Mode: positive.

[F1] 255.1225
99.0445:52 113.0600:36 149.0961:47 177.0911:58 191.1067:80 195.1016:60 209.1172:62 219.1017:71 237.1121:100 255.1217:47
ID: C13H19O5+; most likely C13H18O5 as [M+H]+. No structure assigned. It comes off at 274 s.
Assigned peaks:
m/z 99.0445 C5H7O2+ (C8H12O3 lost)
m/z 113.0600 C6H9O2+ (C7H10O3 lost)
m/z 149.0961 C10H13O+ (C3H6O4 lost)
m/z 177.0911 C11H13O2+ (C2H6O3 lost)
m/z 191.1067 C12H15O2+ (CH2O2 + H2O lost)
m/z 195.1016 C11H15O3+ (C2H4O2 lost)
m/z 209.1172 C12H17O3+ (CH2O2 lost)
m/z 219.1017 C13H15O3+ (2 H2O lost)
m/z 237.1121 C13H17O4+ (H2O lost)
m/z 255.1217 precursor

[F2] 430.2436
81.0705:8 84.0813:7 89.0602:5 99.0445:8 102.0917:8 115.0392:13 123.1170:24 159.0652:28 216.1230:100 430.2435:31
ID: The ion is C21H36NO8+. Class: Carboxylic acids and derivatives. It comes off at 296 s.
Assigned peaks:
m/z 81.0705 C6H9+
m/z 84.0813 C5H10N+
m/z 89.0602 C4H9O2+
m/z 99.0445 C5H7O2+
m/z 102.0917 C5H12NO+
m/z 115.0392 C5H7O3+
m/z 123.1170 C9H15+
m/z 159.0652 C7H11O4+
m/z 216.1230 C10H18NO4+
m/z 430.2435 precursor

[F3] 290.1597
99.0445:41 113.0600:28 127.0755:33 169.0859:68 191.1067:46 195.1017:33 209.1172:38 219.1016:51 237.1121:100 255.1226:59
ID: The ion is C13H24NO6+. It comes off at 250 s.
Assigned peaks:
m/z 99.0445 C5H7O2+ (C8H17NO4 lost)
m/z 113.0600 C6H9O2+ (C7H15NO4 lost)
m/z 127.0755 C7H11O2+ (C6H13NO4 lost)
m/z 169.0859 C9H13O3+ (C4H11NO3 lost)
m/z 191.1067 C12H15O2+ (CH9NO4 lost)
m/z 195.1017 C11H15O3+ (C2H9NO3 lost)
m/z 209.1172 C12H17O3+ (CH7NO3 lost)
m/z 219.1016 C13H15O3+ (H9NO3 lost)
m/z 237.1121 C13H17O4+ (2 H2O + NH3 lost)
m/z 255.1226 C13H19O5+ (H2O + NH3 lost)

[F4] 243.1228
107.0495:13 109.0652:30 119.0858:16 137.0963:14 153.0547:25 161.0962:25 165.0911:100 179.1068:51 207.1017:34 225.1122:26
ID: C12H19O5+; most likely C12H18O5 as [M+H]+. No structure assigned. It comes off at 259 s.
Assigned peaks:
m/z 107.0495 C7H7O+ (C5H12O4 lost)
m/z 109.0652 C7H9O+ (C5H10O4 lost)
m/z 119.0858 C9H11+ (C3H8O5 lost)
m/z 137.0963 C9H13O+ (C3H6O4 lost)
m/z 153.0547 C8H9O3+ (C4H10O2 lost)
m/z 161.0962 C11H13O+ (CH6O4 lost)
m/z 165.0911 C10H13O2+ (C2H6O3 lost)
m/z 179.1068 C11H15O2+ (CH2O2 + H2O lost)
m/z 207.1017 C12H15O3+ (2 H2O lost)
m/z 225.1122 C12H17O4+ (H2O lost)

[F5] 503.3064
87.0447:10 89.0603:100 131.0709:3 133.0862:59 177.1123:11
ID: C22H46O12, seen as [M+H]+. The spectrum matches undecaethylene glycol, OCCOCCOCCOCCOCCOCCOCCOCCOCCOCCOCCO (MSI level 2). Class: Organooxygen compounds. It comes off at 255 s.
Assigned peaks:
m/z 87.0447 C4H7O2+
m/z 89.0603 C4H9O2+ from *CCOCCO
m/z 131.0709 C6H11O3+
m/z 133.0862 C6H13O3+ from *CCOCCOCCO
m/z 177.1123 C8H17O4+ from *CCOCCOCCOCCO

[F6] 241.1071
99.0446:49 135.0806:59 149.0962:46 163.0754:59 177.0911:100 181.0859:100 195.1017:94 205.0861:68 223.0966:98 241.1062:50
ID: C12H17O5+; most likely C12H16O5 as [M+H]+. No structure assigned. It comes off at 236 s.
Assigned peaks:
m/z 99.0446 C5H7O2+ (C7H10O3 lost)
m/z 149.0962 C10H13O+ (C2H4O4 lost)
m/z 163.0754 C10H11O2+ (C2H6O3 lost)
m/z 177.0911 C11H13O2+ (CH2O2 + H2O lost)
m/z 181.0859 C10H13O3+ (C2H4O2 lost)
m/z 195.1017 C11H15O3+ (CH2O2 lost)
m/z 205.0861 C12H13O3+ (2 H2O lost)
m/z 223.0966 C12H15O4+ (H2O lost)
m/z 241.1062 precursor

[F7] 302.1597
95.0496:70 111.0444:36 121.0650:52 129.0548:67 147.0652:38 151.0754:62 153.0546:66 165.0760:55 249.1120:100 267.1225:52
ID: C14H24NO6+; most likely C14H20O6 as [M+NH4]+. No structure assigned. It comes off at 240 s.
Assigned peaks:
m/z 95.0496 C6H7O+
m/z 111.0444 C6H7O2+ (C8H17NO4 lost)
m/z 121.0650 C8H9O+ (C6H15NO5 lost)
m/z 129.0548 C6H9O3+ (C8H15NO3 lost)
m/z 147.0652 C6H11O4+ (C8H13NO2 lost)
m/z 151.0754 C9H11O2+ (C5H13NO4 lost)
m/z 153.0546 C8H9O3+ (C6H15NO3 lost)
m/z 165.0760 C6H13O5+ (C8H11NO lost)
m/z 249.1120 C14H17O4+ (2 H2O + NH3 lost)
m/z 267.1225 C14H19O5+ (H2O + NH3 lost)

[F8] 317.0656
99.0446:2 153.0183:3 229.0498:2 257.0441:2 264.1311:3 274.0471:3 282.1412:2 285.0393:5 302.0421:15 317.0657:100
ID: The ion is C16H13O7+. It comes off at 286 s.
Assigned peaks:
m/z 99.0446 C5H7O2+
m/z 153.0183 C7H5O4+ (C9H8O3 lost)
m/z 229.0498 C13H9O4+ (C3H4O3 lost)
m/z 274.0471 C14H10O6+•
m/z 285.0393 C15H9O6+ (CH4O lost)
m/z 302.0421 C15H10O7+•
m/z 317.0657 precursor

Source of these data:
Species named by the depositors: Lingulodinium
Mass spectrometer: Q Exactive
Method: positive mode
Setting: coastal pier, red tide bloom
Material: sea spray aerosol (PPL extracted)
Project: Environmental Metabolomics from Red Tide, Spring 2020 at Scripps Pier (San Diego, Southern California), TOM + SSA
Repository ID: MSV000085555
